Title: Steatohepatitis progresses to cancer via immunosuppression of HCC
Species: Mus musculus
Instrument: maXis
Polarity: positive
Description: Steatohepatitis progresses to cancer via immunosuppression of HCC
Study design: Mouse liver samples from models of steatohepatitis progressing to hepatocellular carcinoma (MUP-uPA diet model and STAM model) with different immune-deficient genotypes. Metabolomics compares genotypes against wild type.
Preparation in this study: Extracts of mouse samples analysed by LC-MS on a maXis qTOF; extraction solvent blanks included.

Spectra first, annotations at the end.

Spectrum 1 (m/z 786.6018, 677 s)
(86.097 2) (125.000 3) (146.984 3) (184.074 100)[C5H15NO4P+] (185.078 5) (782.567 5)
(783.572 8) (784.578 4) (786.602 23)[C44H85NO8P+ (precursor)]
Spectrum 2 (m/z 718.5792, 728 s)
(184.074 100)[C5H15NO4P+] (252.270 3) (256.266 5) (264.273 7) (282.280 8)[C18H36NO+] (300.292 5)
(318.294 5) (520.510 4) (538.519 13)[C34H68NO3+] (539.524 9) (556.529 52)[C34H70NO4+] (557.534 17)
(663.449 8) (715.516 3)
Spectrum 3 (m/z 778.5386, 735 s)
(86.095 4)[C5H12N+] (124.999 11)[C2H6O4P+] (184.074 100)[C5H15NO4P+] (185.076 4) (186.086 3) (340.298 3)
(366.137 2) (389.312 3) (573.525 3) (774.591 3) (774.628 3) (775.607 4)
(776.578 3) (778.539 34)[C44H77NO8P+ (precursor)]
Spectrum 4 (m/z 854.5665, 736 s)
(125.000 3) (184.073 100)[C5H15NO4P+] (185.077 7) (854.570 24)[C50H81NO8P+ (precursor)]
Spectrum 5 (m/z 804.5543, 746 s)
(117.095 3) (124.999 6)[C2H6O4P+] (151.149 3) (184.074 100) (185.076 6) (641.938 3)
(738.547 5)[C42H77NO7P+ (loss of C4H2O)] (800.574 2) (801.599 2) (801.947 2) (802.894 4) (804.558 25)[C46H79NO8P+ (precursor)]
Spectrum 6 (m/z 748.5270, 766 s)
(184.074 78) (185.077 10) (203.180 9)[C15H23+] (290.288 9) (361.275 96)[C23H37O3+] (362.278 17)
(383.257 9) (388.258 34)[C24H36O4+•] (607.510 23)[C41H67O3+] (745.547 12) (745.589 11) (746.564 11)
(746.602 17) (748.530 100)[C43H75NO7P+ (precursor)]
Spectrum 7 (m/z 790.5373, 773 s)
(124.999 10)[C2H6O4P+] (184.074 100) (185.078 11) (645.487 7) (649.519 62)[C43H69O4+] (650.527 18)[C39H73NO4P+]
(743.463 5) (786.499 14) (786.600 11) (787.509 13) (787.604 17) (788.519 7)
(788.623 8) (790.543 28)[C45H77NO8P+ (precursor)]
Spectrum 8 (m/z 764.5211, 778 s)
(95.085 3) (184.073 12)[C5H15NO4P+] (313.275 2) (354.279 4) (623.503 100)[C41H67O4+] (624.505 36)
(625.514 9) (626.515 3) (760.584 2) (761.584 5) (762.557 2) (764.522 67)[C43H75NO8P+ (precursor)]
Spectrum 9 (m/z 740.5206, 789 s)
(184.075 9)[C12H10NO+] (203.181 6) (239.232 5) (264.272 5) (313.273 21)[C19H37O3+] (314.277 4)
(330.281 5)[C22H36NO+] (367.292 4) (546.523 4) (599.503 100)[C39H67O4+] (600.501 37)[C38H66NO4+] (601.503 12)
(726.571 4) (740.522 69)[C41H75NO8P+ (precursor)]
Spectrum 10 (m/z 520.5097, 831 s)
(252.274 11) (253.286 3) (264.269 100)[C18H34N+] (265.275 17) (282.278 18)[C18H36NO+] (502.499 10)[C34H64NO+ (loss of H2O)]
(502.897 2) (520.509 90)[C34H66NO2+ (precursor)]
Spectrum 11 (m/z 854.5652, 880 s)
(86.095 5)[C5H12N+] (146.982 15)[C2H5NaO4P+] (184.074 15) (467.253 2) (649.525 7) (650.520 4)
(671.497 27) (672.505 14) (673.508 4) (677.552 2) (795.406 2) (795.495 17)[C45H73NaO8P+ (loss of C3H9N)]
(796.508 8) (854.566 100)[C48H82NNaO8P+ (precursor)]

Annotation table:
1 (786.6018): The ion is C44H85NO8P+. Class: Glycerophospholipids. (p = 1.00)
2 (718.5792): Level 3: PC O-32:1 | C40H80NO7P | [M+H]+. Sum composition; the individual chains are not resolved.
3 (778.5386): Lipid: PC 36:6 (C44H76NO8P, [M+H]+).
4 (854.5665): Fragments are those of a phosphatidylcholine. Mass fits PC 42:10, C50H80NO8P, as [M+H]+. Only the total of carbons and double bonds is known.
5 (804.5543): Lipid: PC 38:7 (C46H78NO8P, [M+H]+).
6 (748.5270): The ion is C43H75NO7P+. Class: Glycerophospholipids. (p = 1.00)
7 (790.5373): The ion is C45H77NO8P+. (p = 1.00)
8 (764.5211): The ion is C43H75NO8P+. Class: Glycerophospholipids. (p = 0.99)
9 (740.5206): The ion is C41H75NO8P+.
10 (520.5097): The ion is C34H66NO2+. Class: Sphingolipids. (p = 1.00)
11 (854.5652): C48H82NNaO8P+; most likely C48H82NO8P as [M+Na]+. No structure assigned. Class: Glycerophospholipids.
